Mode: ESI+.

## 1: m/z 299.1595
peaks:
  - [148.115, 13]
  - [164.108, 26]
  - [166.122, 254, "C10H16NO+"]
  - [167.128, 25]
  - [176.106, 108, "C11H14NO+"]
  - [177.110, 28]
  - [193.132, 999, "C11H17N2O+"]
  - [194.135, 127]
  - [211.143, 65, "C11H19N2O2+ loss of C3H4O3"]
  - [235.144, 18]
  - [253.152, 15]
  - [257.145, 62]
Result: Level 4: C14H22N2O5 | [M+H]+. RT 2.6 min.

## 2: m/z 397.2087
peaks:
  - [116.920, 50]
  - [123.996, 48]
  - [127.089, 76]
  - [129.101, 54]
  - [141.063, 268]
  - [153.136, 51]
  - [155.080, 157]
  - [156.076, 50, "C6H10N3O2+"]
  - [167.080, 55, "C8H11N2O2+"]
  - [169.057, 291]
  - [181.038, 51]
  - [183.073, 144]
  - [183.148, 626, "C10H19N2O+"]
  - [184.076, 53]
  - [195.110, 49, "C5H15N4O4+"]
  - [229.154, 999, "C11H21N2O3+"]
  - [230.154, 85]
  - [231.155, 56]
  - [237.074, 49]
  - [242.168, 53]
  - [266.111, 438]
  - [267.090, 53]
  - [298.966, 48]
  - [309.197, 62]
  - [335.149, 57]
  - [351.202, 122, "C17H27N4O4+ loss of CH2O2"]
  - [394.228, 82]
  - [395.225, 127]
Result: Likely formula C18H28N4O6 ([M+H]+, ion C18H29N4O6+). Likely class: Polypeptides. RT 2.8 min.
Ranked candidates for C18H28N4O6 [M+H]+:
CCC(C)C(NC(=O)C1CCCN1C(=O)CNC(=O)C1CCC(=O)N1)C(=O)O (in silico) (12%)
CC(C)CC(NC(=O)C1CCCN1C(=O)CNC(=O)C1CCC(=O)N1)C(=O)O (in silico) (6%)
other (82%)

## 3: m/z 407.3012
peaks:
  - [106.049, 54]
  - [107.088, 66]
  - [114.102, 58, "C5H12N3+"]
  - [116.071, 328, "C5H10NO2+"]
  - [122.108, 53]
  - [130.105, 58]
  - [130.126, 58]
  - [135.079, 103]
  - [135.112, 56, "C5H15N2O2+"]
  - [148.079, 73]
  - [150.094, 56]
  - [158.092, 811, "C6H12N3O2+"]
  - [159.116, 57, "C12H15+"]
  - [162.075, 53]
  - [175.120, 411, "C6H15N4O2+"]
  - [176.124, 62]
  - [185.984, 53]
  - [215.180, 70, "C16H23+"]
  - [233.185, 70, "C11H25N2O3+"]
  - [253.158, 65]
  - [304.258, 80, "C15H34N3O3+"]
  - [311.197, 104]
  - [323.226, 81]
  - [347.269, 110, "C21H35N2O2+ loss of CH4N2O"]
  - [348.262, 210, "C20H34N3O2+ loss of C2H5NO"]
  - [349.252, 62]
  - [390.278, 213, "C22H36N3O3+ loss of NH3"]
  - [407.300, 999, "C22H39N4O3+ (precursor)"]
Result: Tentative composition C22H39N4O3+. Likely class: Carboxylic acids and derivatives. RT 5.1 min.

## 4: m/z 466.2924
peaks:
  - [95.083, 33]
  - [112.110, 47]
  - [135.119, 31]
  - [149.130, 27]
  - [153.125, 151]
  - [154.157, 95]
  - [158.116, 130]
  - [166.099, 23]
  - [170.156, 23]
  - [203.137, 31]
  - [225.196, 63]
  - [233.223, 26]
  - [238.215, 385, "C15H28NO+"]
  - [239.222, 28]
  - [251.235, 27]
  - [253.187, 24]
  - [256.225, 105, "C15H30NO2+"]
  - [266.207, 49]
  - [271.198, 57]
  - [284.223, 50, "C16H30NO3+"]
  - [294.278, 148, "C19H36NO+"]
  - [295.280, 46]
  - [325.271, 999, "C20H37O3+"]
  - [326.274, 174]
  - [327.261, 160]
  - [328.263, 29]
  - [440.345, 92]
  - [441.347, 26]
Result: Fragments are those of a lysophosphatidylethanolamine. Mass fits LPE 17:1, C22H44NO7P, as [M+H]+. RT 5.9 min.

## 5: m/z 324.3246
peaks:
  - [102.089, 26]
  - [135.115, 14]
  - [156.177, 12]
  - [199.965, 17]
  - [242.246, 999, "C15H32NO+ loss of C6H10"]
  - [243.250, 148]
  - [324.323, 154, "C21H42NO+ (precursor)"]
Result: Likely formula C21H41NO ([M+H]+, ion C21H42NO+). RT 8.0 min.
Ranked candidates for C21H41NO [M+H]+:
CCCCCCCCCCCCCCC(=O)NC1CCCCC1 (in silico) (10%)
other (90%)

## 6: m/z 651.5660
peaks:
  - [114.051, 41]
  - [115.085, 999, "C5H11N2O+"]
  - [116.070, 270, "C5H10NO2+"]
  - [116.092, 81]
  - [129.101, 59]
  - [133.097, 161, "C5H13N2O2+"]
  - [141.065, 39]
  - [159.076, 59, "C6H11N2O3+"]
  - [237.221, 71, "C16H29O+"]
  - [254.251, 39]
  - [333.287, 117]
  - [349.283, 45, "C21H37N2O2+"]
  - [351.301, 389, "C21H39N2O2+"]
  - [352.290, 391]
  - [353.285, 55, "C25H37O+"]
  - [368.295, 46]
  - [369.311, 429, "C21H41N2O3+"]
  - [370.305, 60]
  - [371.293, 49]
  - [385.309, 41, "C21H41N2O4+"]
  - [387.325, 95]
  - [388.322, 70]
  - [395.325, 43, "C23H43N2O3+"]
  - [397.348, 96]
  - [633.551, 46, "C39H73N2O4+ loss of H2O"]
  - [633.582, 39]
  - [649.637, 63]
  - [651.567, 339]
Result: Likely formula C39H74N2O5 ([M+H]+, ion C39H75N2O5+). Likely class: Carboxylic acids and derivatives. RT 11.8 min.
Ranked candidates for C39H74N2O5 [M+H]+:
CCCCCCCCC=CCCCCCCCC(=O)OC(CCCCCCCCCCCCC)CC(=O)NC(CCCN)C(=O)O (in silico) (9%)
CCCCCCCCC=CCCCCCCCC(=O)OC(CCCCCCCC)CCCCCCC(=O)NC(CCCN)C(=O)O (7%)
other (84%)

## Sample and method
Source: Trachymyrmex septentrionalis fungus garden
MS platform: maXis
Method: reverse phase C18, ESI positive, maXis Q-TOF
Latitude and longitude as deposited: 34.92 N, 79.35 W
Material: fungus garden
Extract: dichloromethane-methanol 2:1
Study: IIN - Fungus-growing T. septentrionalis Gardens Extracts LC-MS/MS
Tags: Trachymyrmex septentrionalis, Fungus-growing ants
